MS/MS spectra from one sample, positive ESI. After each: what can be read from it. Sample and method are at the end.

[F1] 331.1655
69.071(19) <C5H9+>
157.076(19) <C10H9N2+>
159.092(8) <C10H11N2+>
175.087(4)
198.128(13) <C14H16N+>
200.107(40) <C13H14NO+>
201.101(5) <C12H13N2O+>
214.123(3)
225.138(100) <C15H17N2+>
226.123(22) <C15H16NO+>
226.143(8)
227.154(10) <C15H19N2+>
243.149(48) <C15H19N2O+ (loss of C3H4O3)>
244.097(14) <C14H14NO3+ (loss of C4H9NO)>
244.152(4)
253.133(5) <C16H17N2O+ (loss of C2H6O3)>
254.117(3)
267.149(6) <C17H19N2O+ (loss of CH2O2 + H2O)>
269.164(26) <C17H21N2O+ (loss of CH2O3)>
271.144(40) <C16H19N2O2+ (loss of C2H4O2)>
275.103(7) <C14H15N2O4+ (loss of C4H8)>
285.160(5) <C17H21N2O2+ (loss of CH2O2)>
289.155(26) <C16H21N2O3+ (loss of C2H2O)>
295.109(3)
295.144(4)
313.118(4)
313.154(31) <C18H21N2O3+ (loss of H2O)>
331.166(5) <C18H23N2O4+ (precursor)>
-> Likely formula C18H22N2O4 ([M+H]+, ion C18H23N2O4+). (p = 0.93). Retention 507 s.

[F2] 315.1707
56.050(20) <C3H6N+>
69.071(83) <C5H9+>
105.070(6) <C8H9+>
114.055(27) <C5H8NO2+>
146.060(14) <C9H8NO+>
168.081(11) <C12H10N+>
184.099(24) <C12H12N2+•>
186.092(11) <C12H12NO+>
188.107(6) <C12H14NO+>
198.128(6) <C14H16N+>
212.070(8) <C13H10NO2+>
214.122(35) <C14H16NO+>
226.122(40) <C15H16NO+ (loss of C3H7NO2)>
227.122(11)
228.138(12) <C15H18NO+ (loss of C3H5NO2)>
236.144(20) <C17H18N+ (loss of CH5NO3)>
252.139(15) <C17H18NO+ (loss of CH5NO2)>
253.169(63) <C17H21N2+ (loss of CH2O3)>
254.153(55) <C17H20NO+ (loss of CH3NO2)>
256.133(100) <C16H18NO2+ (loss of C2H5NO)>
256.228(16)
257.137(34)
269.129(9) <C16H17N2O2+ (loss of C2H6O)>
269.165(21) <C17H21N2O+ (loss of CH2O2)>
280.133(6) <C18H18NO2+ (loss of H2O + NH3)>
297.159(19) <C18H21N2O2+ (loss of H2O)>
298.144(23) <C18H20NO3+ (loss of NH3)>
315.171(56) <C18H23N2O3+ (precursor)>
-> Likely formula C18H22N2O3 ([M+H]+, ion C18H23N2O3+). (p = 0.92). Retention 506 s.

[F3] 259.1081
69.070(5) <C5H9+>
94.029(5) <C5H4NO+>
120.081(10) <C8H10N+>
123.116(3)
130.065(6) <C9H8N+>
130.086(2)
146.060(6) <C9H8NO+>
159.090(2)
162.127(2)
187.086(3)
188.070(3)
194.941(3)
199.087(10) <C12H11N2O+ (loss of C2H4O2)>
200.092(2)
212.951(2)
213.102(6) <C13H13N2O+ (loss of CH2O2)>
214.086(23) <C13H12NO2+ (loss of CH3NO)>
214.122(13)
215.118(69) <C13H15N2O+ (loss of CO2)>
216.121(6)
217.956(6)
218.117(13)
231.113(37) <C13H15N2O2+ (loss of CO)>
232.114(2)
235.967(2)
241.097(26) <C14H13N2O2+ (loss of H2O)>
242.117(8)
259.107(100) <C14H15N2O3+ (precursor)>
-> Ion formula C14H15N2O3+; adduct and structure open. (p = 0.99). Retention 506 s.

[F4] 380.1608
69.071(14) <C5H9+>
97.060(2)
178.050(1)
196.087(3) <C12H10N3+>
248.081(7) <C15H10N3O+>
250.097(1)
267.100(10) <C15H13N3O2+•>
268.108(42) <C15H14N3O2+>
268.137(1)
269.111(3)
280.108(1)
292.180(1)
294.087(15) <C16H12N3O3+ (loss of C5H10O)>
304.101(3)
311.091(7) <C16H13N3O4+•>
312.098(39) <C16H14N3O4+ (loss of C5H8)>
313.101(4)
324.098(2) <C17H14N3O4+ (loss of C4H8)>
336.133(1)
336.170(10) <C20H22N3O2+ (loss of CO2)>
337.173(1)
364.076(1)
380.160(100) <C21H22N3O4+ (precursor)>
-> Likely formula C21H21N3O4 ([M+H]+, ion C21H22N3O4+). (p = 0.84). Retention 505 s.

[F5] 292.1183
69.071(12) <C5H9+>
93.070(2)
97.053(3)
97.060(4)
101.060(8) <C5H9O2+>
107.086(3)
135.117(22) <C10H15+>
143.089(4)
150.055(12) <C8H8NO2+>
153.127(39)
171.138(12)
174.091(7) <C11H12NO+>
186.091(4)
190.050(21) <C10H8NO3+>
192.102(17) <C11H14NO2+>
200.107(3)
204.065(41) <C11H10NO3+ (loss of C4H8O2)>
218.117(14) <C13H16NO2+ (loss of C2H2O3)>
228.102(15) <C14H14NO2+ (loss of CH2O2 + H2O)>
232.060(30) <C12H10NO4+ (loss of C3H8O)>
246.112(100) <C14H16NO3+ (loss of CH2O2)>
246.150(3)
247.116(12)
274.107(63) <C15H16NO4+ (loss of H2O)>
274.149(3)
275.105(3)
275.134(18)
292.118(29) <C15H18NO5+ (precursor)>
-> Likely formula C15H17NO5 ([M+H]+, ion C15H18NO5+). (p = 0.92). Retention 508 s.
Candidates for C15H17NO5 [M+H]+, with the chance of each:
- 4-oxo-4-(3-oxo-4-propyl-1,4-benzoxazin-6-yl)butanoic acid, CCCN1C(=O)COc2ccc(C(=O)CCC(=O)O)cc21, p=17%
- CC(C)C1Oc2ccc(C(=O)CCC(=O)O)cc2NC1=O, p=7%
- CC(C)N1C(=O)COc2ccc(C(=O)CCC(=O)O)cc21, p=7%
- CC(C)C(CC(=O)O)C(=O)c1ccc2c(c1)NC(=O)CO2, p=4%
- none of these, p=65%

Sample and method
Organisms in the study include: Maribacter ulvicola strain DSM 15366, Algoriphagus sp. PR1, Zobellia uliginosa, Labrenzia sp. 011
Preparation in this study: Cultures in marine broth; SPE extraction eluted with 20, 50 and 100% methanol; analysed by high-resolution ESI LC-MS/MS.
Extract: SPE with methanol steps (20, 50, 100%)
Medium: marine broth
Data set: SPE extracts of four marine bacteria cultured in marine broth
Repository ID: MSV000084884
